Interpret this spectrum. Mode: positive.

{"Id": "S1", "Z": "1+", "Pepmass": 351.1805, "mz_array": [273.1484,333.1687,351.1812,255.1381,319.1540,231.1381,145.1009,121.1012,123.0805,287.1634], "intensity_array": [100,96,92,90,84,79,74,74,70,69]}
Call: Composition C19H27O6+; not identified further. (p = 1.00). tR 8.3 min.

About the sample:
Source given for the study: environmental samples
Acquired on: Q Exactive
Preparation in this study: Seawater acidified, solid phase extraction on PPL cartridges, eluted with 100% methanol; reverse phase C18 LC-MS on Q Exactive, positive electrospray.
Extract: solid phase extraction (PPL), methanol
Method: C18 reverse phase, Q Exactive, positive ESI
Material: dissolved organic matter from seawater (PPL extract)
Data set: Lab ETNP 2017 and 2018
